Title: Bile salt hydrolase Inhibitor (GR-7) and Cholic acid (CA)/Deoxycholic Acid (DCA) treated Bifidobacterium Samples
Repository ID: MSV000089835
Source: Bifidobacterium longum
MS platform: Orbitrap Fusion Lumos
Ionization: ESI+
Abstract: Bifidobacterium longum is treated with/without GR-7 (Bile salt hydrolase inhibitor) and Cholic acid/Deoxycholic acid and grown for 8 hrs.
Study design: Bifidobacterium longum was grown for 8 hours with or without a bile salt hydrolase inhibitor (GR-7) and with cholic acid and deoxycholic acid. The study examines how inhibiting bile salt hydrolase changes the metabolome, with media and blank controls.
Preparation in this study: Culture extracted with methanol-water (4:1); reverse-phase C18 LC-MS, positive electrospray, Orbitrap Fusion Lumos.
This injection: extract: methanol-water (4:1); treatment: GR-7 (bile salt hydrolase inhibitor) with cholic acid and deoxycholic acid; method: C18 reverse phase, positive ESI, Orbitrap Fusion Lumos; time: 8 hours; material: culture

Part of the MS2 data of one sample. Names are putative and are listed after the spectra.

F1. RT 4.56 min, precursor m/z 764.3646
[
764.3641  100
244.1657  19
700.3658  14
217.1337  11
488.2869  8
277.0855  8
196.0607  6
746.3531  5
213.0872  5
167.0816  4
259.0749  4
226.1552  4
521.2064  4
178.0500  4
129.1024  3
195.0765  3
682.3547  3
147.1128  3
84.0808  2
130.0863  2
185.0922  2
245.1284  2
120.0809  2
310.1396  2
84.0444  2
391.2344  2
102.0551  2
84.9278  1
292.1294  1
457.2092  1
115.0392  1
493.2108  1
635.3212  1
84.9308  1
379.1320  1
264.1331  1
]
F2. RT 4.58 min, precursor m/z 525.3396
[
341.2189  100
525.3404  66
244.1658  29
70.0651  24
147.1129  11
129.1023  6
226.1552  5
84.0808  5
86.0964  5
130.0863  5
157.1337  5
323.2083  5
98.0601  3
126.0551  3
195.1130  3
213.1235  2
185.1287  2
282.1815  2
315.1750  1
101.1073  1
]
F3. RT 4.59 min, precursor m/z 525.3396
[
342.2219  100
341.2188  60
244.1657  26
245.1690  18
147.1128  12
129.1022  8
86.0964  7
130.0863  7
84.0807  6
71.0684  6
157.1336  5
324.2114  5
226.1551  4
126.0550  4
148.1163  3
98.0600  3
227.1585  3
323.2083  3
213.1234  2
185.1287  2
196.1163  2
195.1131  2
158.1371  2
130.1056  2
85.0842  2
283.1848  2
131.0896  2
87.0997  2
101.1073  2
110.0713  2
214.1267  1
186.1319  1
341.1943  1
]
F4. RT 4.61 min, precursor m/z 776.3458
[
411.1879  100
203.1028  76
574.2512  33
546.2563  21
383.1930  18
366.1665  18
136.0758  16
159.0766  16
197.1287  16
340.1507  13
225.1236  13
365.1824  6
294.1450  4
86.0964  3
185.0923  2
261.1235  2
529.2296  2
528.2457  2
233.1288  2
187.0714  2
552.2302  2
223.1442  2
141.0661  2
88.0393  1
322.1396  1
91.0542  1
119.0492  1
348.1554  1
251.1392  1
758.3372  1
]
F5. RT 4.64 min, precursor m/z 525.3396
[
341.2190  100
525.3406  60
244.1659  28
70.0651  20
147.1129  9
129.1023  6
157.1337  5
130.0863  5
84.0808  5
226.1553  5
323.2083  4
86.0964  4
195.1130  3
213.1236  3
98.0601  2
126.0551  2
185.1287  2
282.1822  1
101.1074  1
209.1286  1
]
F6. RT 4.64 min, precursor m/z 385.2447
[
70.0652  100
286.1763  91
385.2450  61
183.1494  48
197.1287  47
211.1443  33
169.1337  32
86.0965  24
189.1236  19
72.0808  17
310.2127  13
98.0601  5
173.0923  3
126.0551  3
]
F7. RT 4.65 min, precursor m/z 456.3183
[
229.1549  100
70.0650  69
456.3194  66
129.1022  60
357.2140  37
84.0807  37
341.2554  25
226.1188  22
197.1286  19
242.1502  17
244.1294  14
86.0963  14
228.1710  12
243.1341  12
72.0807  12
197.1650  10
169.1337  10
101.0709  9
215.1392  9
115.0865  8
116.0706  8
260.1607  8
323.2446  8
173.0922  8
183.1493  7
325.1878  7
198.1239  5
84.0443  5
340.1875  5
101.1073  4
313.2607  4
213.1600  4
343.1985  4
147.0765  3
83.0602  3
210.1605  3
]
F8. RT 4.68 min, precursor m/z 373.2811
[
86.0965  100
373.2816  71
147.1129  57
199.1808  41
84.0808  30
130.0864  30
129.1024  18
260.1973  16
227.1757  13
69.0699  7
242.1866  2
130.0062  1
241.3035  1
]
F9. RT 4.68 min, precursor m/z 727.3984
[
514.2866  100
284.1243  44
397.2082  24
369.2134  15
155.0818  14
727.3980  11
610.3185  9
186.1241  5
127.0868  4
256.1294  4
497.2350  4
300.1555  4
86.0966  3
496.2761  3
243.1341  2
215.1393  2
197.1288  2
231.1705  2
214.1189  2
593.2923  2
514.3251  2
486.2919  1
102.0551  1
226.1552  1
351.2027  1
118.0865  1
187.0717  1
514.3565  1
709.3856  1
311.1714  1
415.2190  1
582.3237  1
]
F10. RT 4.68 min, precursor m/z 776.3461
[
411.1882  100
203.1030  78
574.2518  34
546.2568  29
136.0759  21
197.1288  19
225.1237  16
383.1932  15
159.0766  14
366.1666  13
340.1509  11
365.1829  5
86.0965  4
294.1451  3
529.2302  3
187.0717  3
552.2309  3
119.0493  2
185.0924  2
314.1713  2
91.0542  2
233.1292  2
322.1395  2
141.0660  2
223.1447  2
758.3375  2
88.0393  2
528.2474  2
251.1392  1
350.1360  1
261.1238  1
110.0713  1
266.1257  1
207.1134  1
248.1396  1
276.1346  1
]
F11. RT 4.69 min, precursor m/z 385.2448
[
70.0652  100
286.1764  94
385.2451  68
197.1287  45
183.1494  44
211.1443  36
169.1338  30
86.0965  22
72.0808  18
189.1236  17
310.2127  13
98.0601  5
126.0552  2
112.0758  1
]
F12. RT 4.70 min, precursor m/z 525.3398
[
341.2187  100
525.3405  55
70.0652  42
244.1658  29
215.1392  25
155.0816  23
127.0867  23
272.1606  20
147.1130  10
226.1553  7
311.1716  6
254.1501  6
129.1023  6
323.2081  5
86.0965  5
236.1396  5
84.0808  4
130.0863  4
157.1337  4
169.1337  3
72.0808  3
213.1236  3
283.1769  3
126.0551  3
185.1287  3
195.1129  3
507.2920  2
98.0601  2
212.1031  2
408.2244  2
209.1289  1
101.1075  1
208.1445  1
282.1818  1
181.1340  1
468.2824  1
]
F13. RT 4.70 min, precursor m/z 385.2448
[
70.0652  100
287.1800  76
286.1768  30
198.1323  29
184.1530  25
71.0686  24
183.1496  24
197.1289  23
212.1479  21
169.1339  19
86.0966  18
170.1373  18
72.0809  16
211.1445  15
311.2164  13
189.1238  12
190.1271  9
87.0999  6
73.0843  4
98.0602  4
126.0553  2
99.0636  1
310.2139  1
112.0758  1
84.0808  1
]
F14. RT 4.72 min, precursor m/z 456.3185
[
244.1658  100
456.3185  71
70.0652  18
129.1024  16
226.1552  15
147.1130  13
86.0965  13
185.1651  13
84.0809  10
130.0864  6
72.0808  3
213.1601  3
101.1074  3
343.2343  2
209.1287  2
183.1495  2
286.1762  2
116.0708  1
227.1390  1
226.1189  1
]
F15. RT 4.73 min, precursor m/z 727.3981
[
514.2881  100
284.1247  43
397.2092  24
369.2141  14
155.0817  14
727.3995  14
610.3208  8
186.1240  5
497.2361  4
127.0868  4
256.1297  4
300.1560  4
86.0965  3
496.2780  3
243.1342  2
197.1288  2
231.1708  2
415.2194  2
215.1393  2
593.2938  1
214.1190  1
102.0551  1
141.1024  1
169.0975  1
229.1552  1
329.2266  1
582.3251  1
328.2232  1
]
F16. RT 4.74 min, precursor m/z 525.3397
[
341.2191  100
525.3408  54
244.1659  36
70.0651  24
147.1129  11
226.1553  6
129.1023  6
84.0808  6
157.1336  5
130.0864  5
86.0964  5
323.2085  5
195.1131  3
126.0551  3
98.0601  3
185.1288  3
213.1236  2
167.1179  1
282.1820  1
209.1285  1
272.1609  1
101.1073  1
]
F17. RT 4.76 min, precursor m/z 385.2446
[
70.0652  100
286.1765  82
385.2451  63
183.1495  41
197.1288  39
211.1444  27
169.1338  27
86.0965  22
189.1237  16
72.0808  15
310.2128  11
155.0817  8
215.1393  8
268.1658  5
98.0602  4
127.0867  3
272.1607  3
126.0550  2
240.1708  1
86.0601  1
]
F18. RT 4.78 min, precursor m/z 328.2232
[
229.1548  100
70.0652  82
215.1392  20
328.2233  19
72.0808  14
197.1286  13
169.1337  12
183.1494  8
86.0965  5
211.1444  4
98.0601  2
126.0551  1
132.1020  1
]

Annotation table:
F1 (764.3646): C35H54N7O10S+; most likely C35H53N7O10S as [M+H]+. No structure assigned. Likely class: Polypeptides.
Peaks: 84.0444 C4H6NO+; 84.0808 C5H10N+; 102.0551 C4H8NO2+; 115.0392 C5H7O3+; 120.0809 C8H10N+; 129.1024 C6H13N2O+; 130.0863 C6H12NO2+; 147.1128 C6H15N2O2+; 167.0816 C8H11N2O2+; 185.0922 C8H13N2O3+; 195.0765 C9H11N2O3+; 217.1337 C13H17N2O+; 226.1552 C11H20N3O2+; 244.1657 C11H22N3O3+; 245.1284 C14H17N2O2+; 310.1396 C14H20N3O5+; 391.2344 C20H31N4O4+; 521.2064 C24H33N4O7S+; 635.3212 C30H47N6O7S+; 682.3547 C34H48N7O8+; 700.3658 C34H50N7O9+; 746.3531 C35H52N7O9S+; 764.3641 precursor
Candidates for C35H53N7O10S [M+H]+, with the chance of each: 23% CS(=O)CCC(NC(=O)C(N)CCC(=O)O)C(=O)N1CCCC1C(=O)NC(Cc1ccccc1)C(=O)N1CCCC1C(=O)NC(CCCCN)C(=O)O (in silico); 77% not listed
F2 (525.3396): C25H45N6O6+; most likely C25H44N6O6 as [M+H]+. No structure assigned.
Peaks: 70.0651 C4H8N+; 84.0808 C5H10N+; 86.0964 C5H12N+; 129.1023 C6H13N2O+; 130.0863 C6H12NO2+; 147.1129 C6H15N2O2+; 157.1337 C8H17N2O+; 226.1552 C11H20N3O2+; 244.1658 C11H22N3O3+; 323.2083 C16H27N4O3+; 341.2189 C16H29N4O4+; 525.3404 precursor
Candidates for C25H44N6O6 [M+H]+, with the chance of each: 15% CCC(C)C(NC(=O)C(C)N)C(=O)N1CCCC1C(=O)N1CCCC1C(=O)NC(CCCCN)C(=O)O (in silico); 9% CC(C)CC(NC(=O)C(C)N)C(=O)N1CCCC1C(=O)N1CCCC1C(=O)NC(CCCCN)C(=O)O (in silico); 76% not listed
F3 (525.3396): C25H45N6O6+; most likely C25H44N6O6 as [M+H]+. No structure assigned.
Peaks: 84.0807 C5H10N+; 86.0964 C5H12N+; 129.1022 C6H13N2O+; 130.0863 C6H12NO2+; 147.1128 C6H15N2O2+; 157.1336 C8H17N2O+; 226.1551 C11H20N3O2+; 244.1657 C11H22N3O3+; 341.2188 C16H29N4O4+
Candidates for C25H44N6O6 [M+H]+, with the chance of each: 10% CCC(C)C(NC(=O)C(C)N)C(=O)N1CCCC1C(=O)N1CCCC1C(=O)NC(CCCCN)C(=O)O (in silico); 5% CC(C)CC(NC(=O)C(C)N)C(=O)N1CCCC1C(=O)N1CCCC1C(=O)NC(CCCCN)C(=O)O (in silico); 85% not listed
F4 (776.3458): C35H50N7O13+; most likely C35H49N7O13 as [M+H]+. No structure assigned. Likely class: Polypeptides.
Peaks: 136.0758 C8H10NO+; 159.0766 C6H11N2O3+; 197.1287 C10H17N2O2+; 225.1236 C11H17N2O3+; 365.1824 C17H25N4O5+; 383.1930 C17H27N4O6+; 411.1879 C18H27N4O7+; 546.2563 C26H36N5O8+; 574.2512 C27H36N5O9+
Candidates for C35H49N7O13 [M+H]+, with the chance of each: 10% CC(C)CC(NC(=O)C1CCC(=O)N1)C(=O)NC(CC(=O)O)C(=O)NC(C)C(=O)NC(Cc1ccc(O)cc1)C(=O)N1CCCC1C(=O)NC(CO)C(=O)O (in silico); 90% not listed
F5 (525.3396): C25H45N6O6+; most likely C25H44N6O6 as [M+H]+. No structure assigned.
Peaks: 70.0651 C4H8N+; 84.0808 C5H10N+; 86.0964 C5H12N+; 129.1023 C6H13N2O+; 130.0863 C6H12NO2+; 147.1129 C6H15N2O2+; 157.1337 C8H17N2O+; 226.1553 C11H20N3O2+; 244.1659 C11H22N3O3+; 323.2083 C16H27N4O3+; 525.3406 precursor
Candidates for C25H44N6O6 [M+H]+, with the chance of each: 15% CCC(C)C(NC(=O)C(C)N)C(=O)N1CCCC1C(=O)N1CCCC1C(=O)NC(CCCCN)C(=O)O (in silico); 9% CC(C)CC(NC(=O)C(C)N)C(=O)N1CCCC1C(=O)N1CCCC1C(=O)NC(CCCCN)C(=O)O (in silico); 76% not listed
F6 (385.2447): C18H33N4O5+; most likely C18H32N4O5 as [M+H]+. No structure assigned. Likely class: Polypeptides.
Peaks: 70.0652 C4H8N+; 72.0808 C4H10N+; 86.0965 C5H12N+; 98.0601 C5H8NO+; 169.1337 C9H17N2O+; 183.1494 C10H19N2O+; 189.1236 C8H17N2O3+; 197.1287 C10H17N2O2+; 211.1443 C11H19N2O2+; 286.1763 C13H24N3O4+; 310.2127 C16H28N3O3+; 385.2450 precursor
Candidates for C18H32N4O5 [M+H]+, with the chance of each: 14% CC(C)CC(NC(=O)C1CCCN1C(=O)C(N)C(C)C)C(=O)NCC(=O)O (in silico); 5% CCC(C)C(NC(=O)C1CCCN1C(=O)C(N)C(C)C)C(=O)NCC(=O)O (in silico); 81% not listed
F7 (456.3183): C22H42N5O5+; most likely C22H41N5O5 as [M+H]+. No structure assigned.
Peaks: 70.0650 C4H8N+; 72.0807 C4H10N+; 84.0443 C4H6NO+; 84.0807 C5H10N+; 86.0963 C5H12N+; 101.0709 C4H9N2O+; 101.1073 C5H13N2+; 115.0865 C5H11N2O+; 116.0706 C5H10NO2+; 129.1022 C6H13N2O+; 169.1337 C9H17N2O+; 173.0922 C7H13N2O3+; 183.1493 C10H19N2O+; 197.1286 C10H17N2O2+; 197.1650 C11H21N2O+; 198.1239 C9H16N3O2+; 215.1392 C10H19N2O3+; 226.1188 C10H16N3O3+; 228.1710 C11H22N3O2+; 229.1549 C11H21N2O3+; 242.1502 C11H20N3O3+; 243.1341 C11H19N2O4+; 244.1294 C10H18N3O4+; 260.1607 C11H22N3O4+; 323.2446 C17H31N4O2+; 357.2140 C16H29N4O5+; 456.3194 precursor
F8 (373.2811): isoleucylisoleucyllysine, C18H36N4O4, [M+H]+, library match (level 2). SMILES CCC(C)C(N)C(=O)NC(C(=O)NC(CCCCN)C(=O)O)C(C)CC Stereochemistry is not determined.
Peaks: 84.0808 C5H10N+; 86.0965 C5H12N+; 129.1024 C6H13N2O+; 130.0864 C6H12NO2+; 147.1129 C6H15N2O2+; 199.1808 C11H23N2O+; 227.1757 C12H23N2O2+; 242.1866 C12H24N3O2+; 260.1973 C12H26N3O3+; 373.2816 precursor
F9 (727.3984): C32H55N8O11+; most likely C32H54N8O11 as [M+H]+. No structure assigned.
Peaks: 127.0868 C6H11N2O+; 155.0818 C7H11N2O2+; 186.1241 C8H16N3O2+; 514.2866 C23H40N5O8+; 610.3185 C27H44N7O9+; 727.3980 precursor
Candidates for C32H54N8O11 [M+H]+, with the chance of each: 8% CCC(C)C(NC(=O)C(CCC(=O)O)NC(=O)CNC(=O)C1CCCN1C(=O)C(NC(=O)C(N)CC(N)=O)C(C)C)C(=O)NC(C(=O)O)C(C)C (in silico); 3% CC(C)CC(NC(=O)C(CCC(=O)O)NC(=O)CNC(=O)C1CCCN1C(=O)C(NC(=O)C(N)CC(N)=O)C(C)C)C(=O)NC(C(=O)O)C(C)C (in silico); 89% not listed
F10 (776.3461): C35H50N7O13+; most likely C35H49N7O13 as [M+H]+. No structure assigned.
Peaks: 136.0759 C8H10NO+; 159.0766 C6H11N2O3+; 197.1288 C10H17N2O2+; 225.1237 C11H17N2O3+
F11 (385.2448): C18H33N4O5+; most likely C18H32N4O5 as [M+H]+. No structure assigned. Likely class: Polypeptides.
Peaks: 70.0652 C4H8N+; 72.0808 C4H10N+; 86.0965 C5H12N+; 98.0601 C5H8NO+; 169.1338 C9H17N2O+; 183.1494 C10H19N2O+; 189.1236 C8H17N2O3+; 197.1287 C10H17N2O2+; 211.1443 C11H19N2O2+; 286.1764 C13H24N3O4+; 310.2127 C16H28N3O3+; 385.2451 precursor
Candidates for C18H32N4O5 [M+H]+, with the chance of each: 14% CC(C)CC(NC(=O)C1CCCN1C(=O)C(N)C(C)C)C(=O)NCC(=O)O (in silico); 5% CCC(C)C(NC(=O)C1CCCN1C(=O)C(N)C(C)C)C(=O)NCC(=O)O (in silico); 81% not listed
F12 (525.3398): C25H45N6O6+; most likely C25H44N6O6 as [M+H]+. No structure assigned. Likely class: Polypeptides.
Peaks: 70.0652 C4H8N+; 84.0808 C5H10N+; 86.0965 C5H12N+; 127.0867 C6H11N2O+; 129.1023 C6H13N2O+; 130.0863 C6H12NO2+; 147.1130 C6H15N2O2+; 155.0816 C7H11N2O2+; 157.1337 C8H17N2O+; 215.1392 C10H19N2O3+; 226.1553 C11H20N3O2+; 236.1396 C12H18N3O2+; 244.1658 C11H22N3O3+; 254.1501 C12H20N3O3+; 272.1606 C12H22N3O4+; 311.1716 C14H23N4O4+; 323.2081 C16H27N4O3+; 341.2187 C16H29N4O4+; 525.3405 precursor
Candidates for C25H44N6O6 [M+H]+, with the chance of each: 7% CCC(C)C(NC(=O)C(C)N)C(=O)N1CCCC1C(=O)N1CCCC1C(=O)NC(CCCCN)C(=O)O (in silico); 4% CC(C)CC(NC(=O)C(C)N)C(=O)N1CCCC1C(=O)N1CCCC1C(=O)NC(CCCCN)C(=O)O (in silico); 89% not listed
F13 (385.2448): C18H33N4O5+; most likely C18H32N4O5 as [M+H]+. No structure assigned. Likely class: Polypeptides.
Peaks: 70.0652 C4H8N+; 72.0809 C4H10N+; 86.0966 C5H12N+; 98.0602 C5H8NO+; 169.1339 C9H17N2O+; 183.1496 C10H19N2O+; 189.1238 C8H17N2O3+; 197.1289 C10H17N2O2+; 211.1445 C11H19N2O2+; 286.1768 C13H24N3O4+
F14 (456.3185): The ion is C22H42N5O5+.
Peaks: 70.0652 C4H8N+; 84.0809 C5H10N+; 86.0965 C5H12N+; 129.1024 C6H13N2O+; 130.0864 C6H12NO2+; 147.1130 C6H15N2O2+; 185.1651 C10H21N2O+; 226.1552 C11H20N3O2+; 244.1658 C11H22N3O3+; 456.3185 precursor
F15 (727.3981): C32H55N8O11+; most likely C32H54N8O11 as [M+H]+. No structure assigned.
Peaks: 155.0817 C7H11N2O2+; 186.1240 C8H16N3O2+; 369.2141 C18H25N8O+; 397.2092 C19H25N8O2+; 727.3995 precursor
Candidates for C32H54N8O11 [M+H]+, with the chance of each: 8% CCC(C)C(NC(=O)C(CCC(=O)O)NC(=O)CNC(=O)C1CCCN1C(=O)C(NC(=O)C(N)CC(N)=O)C(C)C)C(=O)NC(C(=O)O)C(C)C (in silico); 3% CC(C)CC(NC(=O)C(CCC(=O)O)NC(=O)CNC(=O)C1CCCN1C(=O)C(NC(=O)C(N)CC(N)=O)C(C)C)C(=O)NC(C(=O)O)C(C)C (in silico); 89% not listed
F16 (525.3397): C25H45N6O6+; most likely C25H44N6O6 as [M+H]+. No structure assigned.
Peaks: 70.0651 C4H8N+; 84.0808 C5H10N+; 86.0964 C5H12N+; 129.1023 C6H13N2O+; 130.0864 C6H12NO2+; 147.1129 C6H15N2O2+; 157.1336 C8H17N2O+; 226.1553 C11H20N3O2+; 244.1659 C11H22N3O3+; 341.2191 C18H31NO5+•; 525.3408 precursor
Candidates for C25H44N6O6 [M+H]+, with the chance of each: 15% CCC(C)C(NC(=O)C(C)N)C(=O)N1CCCC1C(=O)N1CCCC1C(=O)NC(CCCCN)C(=O)O (in silico); 9% CC(C)CC(NC(=O)C(C)N)C(=O)N1CCCC1C(=O)N1CCCC1C(=O)NC(CCCCN)C(=O)O (in silico); 76% not listed
F17 (385.2446): C18H33N4O5+; most likely C18H32N4O5 as [M+H]+. No structure assigned.
Peaks: 70.0652 C4H8N+; 72.0808 C4H10N+; 86.0965 C5H12N+; 155.0817 C7H11N2O2+; 169.1338 C9H17N2O+; 183.1495 C10H19N2O+; 189.1237 C8H17N2O3+; 197.1288 C10H17N2O2+; 211.1444 C11H19N2O2+; 215.1393 C10H19N2O3+; 268.1658 C13H22N3O3+; 286.1765 C13H24N3O4+; 310.2128 C16H28N3O3+; 385.2451 precursor
Candidates for C18H32N4O5 [M+H]+, with the chance of each: 14% CC(C)CC(NC(=O)C1CCCN1C(=O)C(N)C(C)C)C(=O)NCC(=O)O (in silico); 5% CCC(C)C(NC(=O)C1CCCN1C(=O)C(N)C(C)C)C(=O)NCC(=O)O (in silico); 81% not listed
F18 (328.2232): The ion is C16H30N3O4+. Likely class: Carboxylic acids and derivatives.
Peaks: 70.0652 C4H8N+; 72.0808 C4H10N+; 86.0965 C5H12N+; 169.1337 C9H17N2O+; 183.1494 C10H19N2O+; 197.1286 C10H17N2O2+; 211.1444 C11H19N2O2+; 215.1392 C10H19N2O3+; 229.1548 C11H21N2O3+; 328.2233 precursor
